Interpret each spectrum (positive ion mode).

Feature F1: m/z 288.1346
short, <10%: 83.061; 95.061; 111.075; 127.039; 157.081; 166.087 [C9H12NO2+]; 242.129 [C14H16N3O+ (CH2O2 lost)]; 270.124 | medium, 10-30%: 105.070 [C8H9+]; 120.081 [C8H10N+]; 123.045 [C7H7O2+] | tall, >30%: 110.072 [C5H8N3+]; 156.077 [C6H10N3O2+]; 288.135 [C15H18N3O3+ (precursor)]
Interpretation: The ion is C15H18N3O3+. Class: Carboxylic acids and derivatives. Estimated probability 0.99. Retention time: 364 s.

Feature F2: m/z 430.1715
short, <10%: 70.066 [C4H8N+]; 97.029 [C5H5O2+]; 104.071 [C4H10NO2+]; 157.134; 161.060 [C10H9O2+]; 185.129 | medium, 10-30%: 62.061 [C2H8NO+]; 85.029 [C4H5O2+]; 91.055 [C7H7+]; 98.061 [C5H8NO+]; 117.070 [C9H9+]; 126.055 [C6H8NO2+]; 128.071 [C6H10NO2+]; 140.071 [C7H10NO2+]; 145.065 [C10H9O+]; 152.071 [C8H10NO2+]; 188.092 [C8H14NO4+]; 206.103 [C8H16NO5+]; 246.146; 394.151 [C19H24NO8+ (2 H2O lost)]; 413.165 | tall, >30%: 72.082 [C4H10N+]; 74.061 [C3H8NO+]; 86.061 [C4H8NO+]; 86.097 [C5H12N+]; 170.082 [C8H12NO3+]; 412.161 [C19H26NO9+ (H2O lost)]; 430.171 [C19H28NO10+ (precursor)]
Interpretation: The ion is C19H28NO10+. Estimated probability 0.97. Retention time: 365 s.

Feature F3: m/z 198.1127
short, <10%: 71.050 [C4H7O+]; 72.045 [C3H6NO+]; 72.082 [C4H10N+]; 79.055 [C6H7+]; 81.071 [C6H9+]; 83.050 [C5H7O+]; 83.086 [C6H11+]; 93.071 [C7H9+]; 95.086 [C7H11+]; 106.066 [C7H8N+ (C3H8O3 lost)]; 107.086 [C8H11+ (C2H5NO3 lost)]; 121.076; 135.081 [C9H11O+ (CH5NO2 lost)]; 135.092; 135.117; 138.055 [C7H8NO2+ (C3H8O lost)]; 180.065; 180.102 [C10H14NO2+ (H2O lost)]; 181.099 | medium, 10-30%: 95.050 [C6H7O+]; 100.076 [C5H10NO+ (C5H6O2 lost)]; 105.071 [C8H9+ (C2H7NO3 lost)]; 152.071 [C8H10NO2+ (C2H6O lost)]; 153.111; 163.087 | tall, >30%: 74.097 [C4H12N+]; 152.107 [C9H14NO+ (CH2O2 lost)]; 198.113 [C10H16NO3+ (precursor)]
Interpretation: The ion is C10H16NO3+. Estimated probability 0.98. Retention time: 365 s.
Possible structures for C10H15NO3 [M+H]+ (probability): 2-[[(2E)-hexa-2,4-dienoyl]amino]butanoic acid, CC=CC=CC(=O)NC(CC)C(=O)O: 7% | none of these: 93%

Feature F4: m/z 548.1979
short, <10%: 69.034 [C4H5O+]; 84.045 [C4H6NO+]; 96.045 [C5H6NO+] | medium, 10-30%: 81.034 [C5H5O+]; 85.029 [C4H5O2+]; 86.097 [C5H12N+]; 91.055 [C7H7+]; 108.045 [C6H6NO+]; 117.070 [C9H9+]; 122.060 [C7H8NO+]; 126.055 [C6H8NO2+]; 138.055 [C7H8NO2+]; 144.066 [C6H10NO3+]; 144.081 [C10H10N+]; 145.065 [C10H9O+]; 156.066 [C7H10NO3+]; 174.076 [C7H12NO4+]; 217.098; 252.087; 270.098 [C12H16NO6+]; 288.108 [C12H18NO7+]; 494.170; 513.181; 531.193 | tall, >30%: 97.029 [C5H5O2+]; 512.178 [C23H30NO12+ (2 H2O lost)]; 530.188 [C23H32NO13+ (H2O lost)]; 548.197 [C23H34NO14+ (precursor)]
Interpretation: Best ion formula, uncertain: C23H34NO14+. Estimated probability 0.79. Retention time: 365 s.

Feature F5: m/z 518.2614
short, <10%: 71.069; 84.045 [C4H6NO+]; 86.097 [C5H12N+]; 137.060 [C8H9O2+]; 138.055; 145.084; 195.113 [C10H15N2O2+]; 214.127; 218.101; 306.145; 357.148 | medium, 10-30%: 98.061 [C5H8NO+]; 116.071 [C5H10NO2+]; 126.055 [C6H8NO2+]; 181.097 [C9H13N2O2+]; 209.092 [C10H13N2O3+]; 311.180 | tall, >30%: 70.066 [C4H8N+]; 144.081 [C10H10N+]; 213.124 [C10H17N2O3+]; 217.098 [C12H13N2O2+]; 310.177 [C15H24N3O4+]
Interpretation: Ion C25H36N5O7+, likely [M+H]+ of C25H35N5O7; structure open. Estimated probability 0.97. Retention time: 367 s.

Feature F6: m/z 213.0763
short, <10%: 71.050 [C4H7O+]; 95.050 [C6H7O+]; 107.086 [C8H11+]; 125.060 [C7H9O2+ (C3H4O3 lost)]; 135.081 [C9H11O+ (CH2O4 lost)]; 151.040 [C8H7O3+ (C2H6O2 lost)]; 177.091; 177.128; 185.072 | medium, 10-30%: 70.066; 79.055 [C6H7+]; 81.071 [C6H9+]; 88.076; 93.071 [C7H9+]; 95.086 [C7H11+]; 123.045 [C7H7O2+ (C3H6O3 lost)]; 135.044 [C8H7O2+ (C2H6O3 lost)]; 135.117; 141.050; 156.074; 164.043; 195.066 [C10H11O4+ (H2O lost)]; 213.075 [C10H13O5+ (precursor)] | tall, >30%: 107.050 [C7H7O+]; 140.047 [C7H8O3+•]; 155.071 [C8H11O3+ (C2H2O2 lost)]; 163.039 [C9H7O3+ (CH6O2 lost)]; 167.071 [C9H11O3+ (CH2O2 lost)]
Interpretation: Ion C10H13O5+; neutral C10H12O5, RDBE 5; structure open. Retention time: 367 s.

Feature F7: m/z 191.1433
short, <10%: 96.045; 117.070 [C9H9+ (C4H10O lost)]; 174.137 | medium, 10-30%: 58.066; 91.055 [C7H7+]; 93.071 [C7H9+ (C6H10O lost)]; 107.086 [C8H11+ (C5H8O lost)]; 109.029; 109.102 [C8H13+ (C5H6O lost)]; 113.060; 119.086 [C9H11+ (C4H8O lost)]; 121.102 [C9H13+ (C4H6O lost)]; 134.105; 135.081 [C9H11O+ (C4H8 lost)]; 136.076; 141.055; 145.101 [C11H13+ (C2H6O lost)]; 147.117 [C11H15+ (C2H4O lost)]; 149.133 [C11H17+ (C2H2O lost)]; 164.071; 174.055 | tall, >30%: 105.070 [C8H9+ (C5H10O lost)]; 131.086 [C10H11+ (C3H8O lost)]; 133.065 [C9H9O+ (C4H10 lost)]; 133.102 [C10H13+ (C3H6O lost)]; 146.060; 173.133 [C13H17+ (H2O lost)]; 191.141
Interpretation: The ion is C13H19O+. Estimated probability 1.00. Retention time: 367 s.

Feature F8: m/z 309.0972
short, <10%: 85.029 [C4H5O2+]; 124.048; 127.039 [C6H7O3+]; 128.047; 137.023 [C7H5O3+]; 147.044 [C9H7O2+]; 151.039 [C8H7O3+]; 171.066 [C8H11O4+]; 181.049 [C9H9O4+]; 213.123; 217.050 [C12H9O4+ (C3H8O3 lost)]; 231.066 [C13H11O4+ (C2H6O3 lost)]; 245.045 [C13H9O5+ (C2H8O2 lost)]; 249.075; 264.125; 277.071 [C14H13O6+ (CH4O lost)]; 292.117; 309.098 [C15H17O7+ (precursor)] | medium, 10-30%: 70.066; 109.029 [C6H5O2+]; 111.045 [C6H7O2+]; 139.039 [C7H7O3+]; 170.053; 179.118; 259.061 [C14H11O5+ (CH6O2 lost)] | tall, >30%: 123.045 [C7H7O2+]; 141.055 [C7H9O3+]; 169.050 [C8H9O4+]
Interpretation: Formula only (level 4): ion C15H17O7+; adduct uncertain. Retention time: 368 s.

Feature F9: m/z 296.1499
medium, 10-30%: 69.034 [C4H5O+]; 81.034 [C5H5O+]; 81.070 [C6H9+]; 82.066 [C5H8N+]; 85.029 [C4H5O2+]; 87.045 [C4H7O2+]; 88.076 [C4H10NO+]; 91.055 [C7H7+]; 107.086 [C8H11+]; 112.076 [C6H10NO+]; 127.039 [C6H7O3+]; 137.060 [C8H9O2+]; 153.055 [C8H9O3+]; 153.127 [C10H17O+]; 173.071; 182.082 [C9H12NO3+]; 249.123; 251.140; 279.133; 279.164 | tall, >30%: 84.081 [C5H10N+]; 93.071 [C7H9+]; 109.102 [C8H13+]; 130.087 [C6H12NO2+]; 135.045 [C8H7O2+]; 135.117 [C10H15+]; 184.020; 296.150 [C15H22NO5+ (precursor)]
Interpretation: Best ion formula, uncertain: C15H22NO5+. Estimated probability 0.73. Retention time: 368 s.

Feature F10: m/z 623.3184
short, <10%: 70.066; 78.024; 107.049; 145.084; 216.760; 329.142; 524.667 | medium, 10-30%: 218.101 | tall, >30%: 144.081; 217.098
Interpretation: Unassigned. Retention time: 368 s.

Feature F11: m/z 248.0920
medium, 10-30%: 57.034 [C3H5O+]; 71.050 [C4H7O+]; 79.055 [C6H7+]; 81.071 [C6H9+]; 87.045 [C4H7O2+]; 93.071 [C7H9+]; 107.049 [C7H7O+]; 135.117; 145.050 [C6H9O4+]; 164.071 [C9H10NO2+ (C4H4O2 lost)]; 175.087; 177.127; 189.067; 195.138; 203.082; 213.149; 231.078 | tall, >30%: 69.034 [C4H5O+]; 81.034 [C5H5O+]; 85.029 [C4H5O2+]; 87.008 [C3H3O3+]; 97.029 [C5H5O2+]; 99.045 [C5H7O2+]; 105.019 [C3H5O4+]; 109.029 [C6H5O2+]; 127.039 [C6H7O3+]; 152.071 [C8H10NO2+ (C5H4O2 lost)]; 248.092 [C13H14NO4+ (precursor)]
Interpretation: Level 4: C13H13NO4 | [M+H]+. Retention time: 369 s.

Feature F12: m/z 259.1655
short, <10%: 57.071 [C4H9+]; 71.069; 85.066 [C5H9O+]; 107.050; 113.080; 115.087 [C5H11N2O+]; 116.071 [C5H10NO2+]; 139.076; 157.097; 176.112; 199.145 [C10H19N2O2+ (C2H4O2 lost)]; 241.155 [C12H21N2O3+ (H2O lost)]; 259.166 [C12H23N2O4+ (precursor)] | medium, 10-30%: 129.103 [C6H13N2O+] | tall, >30%: 70.066 [C4H8N+]; 112.076 [C6H10NO+]; 175.108 [C7H15N2O3+ (C5H8O lost)]
Interpretation: The ion is C12H23N2O4+. Class: Carboxylic acids and derivatives. Estimated probability 1.00. Retention time: 369 s.

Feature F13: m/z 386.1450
short, <10%: 70.066 [C4H8N+]; 72.045 [C3H6NO+]; 81.034 [C5H5O+]; 84.045 [C4H6NO+]; 85.029 [C4H5O2+]; 86.097 [C5H12N+]; 96.045 [C5H6NO+]; 107.050 [C7H7O+]; 109.029 [C6H5O2+]; 109.048; 114.055; 117.070 [C9H9+]; 127.059; 162.077 [C6H12NO4+]; 189.055 [C11H9O3+] | medium, 10-30%: 80.050 [C5H6N+]; 91.055 [C7H7+]; 98.061 [C5H8NO+]; 144.066 [C6H10NO3+]; 145.065 [C10H9O+]; 351.128; 369.138; 386.144 [C17H24NO9+ (precursor)] | tall, >30%: 97.029 [C5H5O2+]; 108.045 [C6H6NO+]; 126.055 [C6H8NO2+]; 350.124 [C17H20NO7+ (2 H2O lost)]; 368.135 [C17H22NO8+ (H2O lost)]
Interpretation: Ion C17H24NO9+, likely [M+H]+ of C17H23NO9; structure open. Estimated probability 0.96. Retention time: 370 s.

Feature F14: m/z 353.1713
short, <10%: 58.066; 70.066 [C4H8N+]; 85.085; 91.055 [C7H7+]; 100.076; 103.076; 111.092; 117.070 [C9H9+]; 117.103; 127.039; 131.090; 145.065; 148.115; 155.082 [C7H11N2O2+]; 157.098; 171.045; 299.140 [C17H19N2O3+ (3 H2O lost)]; 317.151; 336.192 | medium, 10-30%: 129.103 [C6H13N2O+]; 130.087 [C6H12NO2+]; 147.113 [C6H15N2O2+] | tall, >30%: 84.081 [C5H10N+]; 353.171 [C17H25N2O6+ (precursor)]
Interpretation: Ion C17H25N2O6+, likely [M+H]+ of C17H24N2O6; structure open. Class: Carboxylic acids and derivatives. Estimated probability 0.96. Retention time: 370 s.

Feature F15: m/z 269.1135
short, <10%: 81.034 [C5H5O+]; 81.070 [C6H9+]; 85.029 [C4H5O2+]; 91.055 [C7H7+]; 95.050 [C6H7O+]; 95.086 [C7H11+]; 123.081 [C8H11O+]; 126.055 [C6H8NO2+]; 145.029 [C9H5O2+]; 225.124 [C11H17N2O3+ (CO2 lost)]; 233.119 | medium, 10-30%: 84.082 [C5H10N+]; 109.065 [C7H9O+]; 135.100; 137.060 [C8H9O2+]; 161.108 [C10H13N2+]; 177.055 [C10H9O3+ (C2H8N2O2 lost)]; 179.090; 197.129 [C10H17N2O2+ (C2O3 lost)]; 206.101; 223.108 [C11H15N2O3+ (CH2O2 lost)]; 251.129 | tall, >30%: 107.050 [C7H7O+]; 134.097 [C9H12N+]; 164.093; 178.087 [C10H12NO2+ (C2H5NO3 lost)]; 205.098 [C11H13N2O2+ (CH2O2 + H2O lost)]; 269.113 [C12H17N2O5+ (precursor)]
Interpretation: The ion is C12H17N2O5+. This ion alone may not settle the call. Estimated probability 0.91. Retention time: 370 s.

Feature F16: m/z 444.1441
short, <10%: 58.996 [C2H3S+]; 84.045 [C4H6NO+]; 116.017 [C4H6NOS+]; 122.037; 130.050 [C5H8NO3+]; 138.063; 142.033 [C6H8NOS+]; 144.012 [C5H6NO2S+]; 233.060 [C8H13N2O4S+ (*CCC(=O)NC(CS)C(=O)NCC(=O)O)]; 309.094; 315.102 | medium, 10-30%: 162.022 [C5H8NO3S+ (*C(CS)C(=O)NCC(=O)O)]; 444.142 [C18H26N3O8S+ (precursor)] | tall, >30%: 76.022 [C2H6NS+]; 137.060 [C8H9O2+ (*Cc1ccc(O)c(OC)c1)]; 179.049; 308.092 [C10H18N3O6S+ (*NC(CCC(=O)NC(CS)C(=O)NCC(=O)O)C(=O)O)]
Interpretation: Level 2: C18H25N3O8S | [M+H]+ | COc1cc(CNC(CCC(=O)NC(CS)C(=O)NCC(=O)O)C(=O)O)ccc1O. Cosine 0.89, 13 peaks. Retention time: 371 s.

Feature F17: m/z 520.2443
short, <10%: 56.050; 87.100; 124.040 [C6H6NO2+]; 129.066 [C5H9N2O2+]; 130.050 [C5H8NO3+]; 133.032 [C5H9O2S+]; 167.082 [C8H11N2O2+]; 170.045 [C7H8NO4+]; 213.088 [C9H13N2O4+]; 258.109; 343.198; 372.197; 502.234 [C21H36N5O7S+ (H2O lost)] | medium, 10-30%: 84.045 [C4H6NO+]; 102.056 [C4H8NO2+]; 104.053 [C4H10NS+]; 141.066 [C6H9N2O2+]; 159.077 [C6H11N2O3+]; 185.129 [C9H17N2O2+]; 187.072 [C7H11N2O4+]; 242.150 [C11H20N3O3+]; 261.091; 336.123 [C12H22N3O6S+] | tall, >30%: 86.097 [C5H12N+]; 150.059 [C5H12NO2S+]; 157.134 [C8H17N2O+]; 371.193 [C16H27N4O6+]; 520.245 [C21H38N5O8S+ (precursor)]
Interpretation: Ion C21H38N5O8S+, likely [M+H]+ of C21H37N5O8S; structure open. Class: Polypeptides. Estimated probability 1.00. Retention time: 371 s.

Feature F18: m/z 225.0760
medium, 10-30%: 71.050 [C4H7O+]; 79.055 [C6H7+]; 81.071 [C6H9+]; 87.045 [C4H7O2+]; 95.050 [C6H7O+]; 107.086 [C8H11+]; 123.045 [C7H7O2+]; 123.081 [C8H11O+]; 165.055 [C9H9O3+ (C2H4O2 lost)]; 180.101; 181.075; 183.138; 192.042 [C10H8O4+•]; 194.053; 208.069; 208.097; 225.075 [C11H13O5+ (precursor)] | tall, >30%: 91.055 [C7H7+]; 99.045 [C5H7O2+]; 107.050 [C7H7O+]; 109.065 [C7H9O+]; 119.050 [C8H7O+]; 137.060 [C8H9O2+ (C3H4O3 lost)]; 147.044 [C9H7O2+ (C2H6O3 lost)]; 167.071 [C9H11O3+ (C2H2O2 lost)]; 175.039 [C10H7O3+ (CH6O2 lost)]; 193.050 [C10H9O4+ (CH4O lost)]; 207.065 [C11H11O4+ (H2O lost)]
Interpretation: Ion C11H13O5+, likely [M+H]+ of C11H12O5; structure open. Estimated probability 0.84. Retention time: 371 s.
Possible structures for C11H12O5 [M+H]+ (probability): COC(=O)C1=COC(=O)C2C(CO)=CCC12: 13% | COC(=O)C1=COC2(O)OCC3=CCC1C32: 4% | none of these: 83%

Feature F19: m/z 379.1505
short, <10%: 84.045 [C4H6NO+]; 85.029; 88.040 [C3H6NO2+]; 107.050; 127.039 [C6H7O3+]; 128.035; 136.039; 138.055; 154.050; 156.066 [C7H10NO3+]; 156.081; 172.061 [C7H10NO4+]; 182.045 [C8H8NO4+]; 200.055; 219.069; 229.097; 271.108; 333.146; 343.130 | medium, 10-30%: 145.085; 218.066 [C8H12NO6+]; 362.143; 379.150 [C18H23N2O7+ (precursor)] | tall, >30%: 144.081 [C10H10N+]; 361.140 [C18H21N2O6+ (H2O lost)]
Interpretation: Ion C18H23N2O7+, likely [M+H]+ of C18H22N2O7; structure open. Class: Indoles and derivatives. Estimated probability 0.95. Retention time: 371 s.
Possible structures for C18H22N2O7 [M+H]+ (probability): O=C(CN1Cc2[nH]c3ccccc3c2CC1C(=O)O)C(O)C(O)C(O)CO (in silico): 6% | O=C(O)C1Cc2c([nH]c3ccccc23)CN1CC1(O)OC(CO)C(O)C1O (in silico): 4% | none of these: 90%

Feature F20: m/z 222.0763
short, <10%: 67.055 [C5H7+]; 85.029 [C4H5O2+]; 91.055; 93.071 [C7H9+]; 138.092 [C8H12NO+ (C3O3 lost)]; 176.071; 194.082 [C10H12NO3+ (CO lost)]; 205.106; 206.045 | medium, 10-30%: 95.050 [C6H7O+]; 122.069; 129.139; 204.102 | tall, >30%: 121.065 [C8H9O+]
Interpretation: The ion is C11H12NO4+. Estimated probability 0.99. Retention time: 372 s.

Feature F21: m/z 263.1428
short, <10%: 57.071; 74.061 [C3H8NO+]; 85.065 [C5H9O+]; 86.097 [C5H12N+]; 105.057; 121.065 [C8H9O+]; 132.102 [C6H14NO2+]; 135.092 [C8H11N2+]; 215.139 [C10H19N2O3+ (CH4S lost)]; 217.137; 245.128 | medium, 10-30%: 61.012 [C2H5S+]; 263.142 [C11H23N2O3S+ (precursor)] | tall, >30%: 56.050 [C3H6N+]; 104.053 [C4H10NS+]
Interpretation: Ion C11H23N2O3S+, likely [M+H]+ of C11H22N2O3S; structure open. Class: Carboxylic acids and derivatives. Estimated probability 0.99. Retention time: 373 s.
Possible structures for C11H22N2O3S [M+H]+ (probability): methionylisoleucine, CCC(C)C(NC(=O)C(N)CCSC)C(=O)O: 30% | Met-Leu, CSCCC(N)C(=O)NC(CC(C)C)C(=O)O: 17% | none of these: 53%

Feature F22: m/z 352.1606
short, <10%: 70.066; 107.049 [C7H7O+]; 107.086 [C8H11+]; 137.060 [C8H9O2+]; 138.055; 157.097; 168.101; 220.108; 335.161 | medium, 10-30%: 71.050 [C4H7O+]; 87.008 [C3H3O3+]; 99.045 [C5H7O2+]; 109.029 [C6H5O2+]; 129.103; 130.087; 147.113; 232.054; 249.060 | tall, >30%: 69.034 [C4H5O+]; 69.071 [C5H9+]; 81.034 [C5H5O+]; 84.082; 85.029 [C4H5O2+]; 97.029 [C5H5O2+]; 105.019 [C3H5O4+]; 127.039 [C6H7O3+]; 145.050 [C6H9O4+]; 231.051
Interpretation: The ion is C14H26NO9+. Estimated probability 1.00. Retention time: 373 s.

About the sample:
Source: Cyrtopodium glutiniferum
Instrument: Q Exactive Plus
Study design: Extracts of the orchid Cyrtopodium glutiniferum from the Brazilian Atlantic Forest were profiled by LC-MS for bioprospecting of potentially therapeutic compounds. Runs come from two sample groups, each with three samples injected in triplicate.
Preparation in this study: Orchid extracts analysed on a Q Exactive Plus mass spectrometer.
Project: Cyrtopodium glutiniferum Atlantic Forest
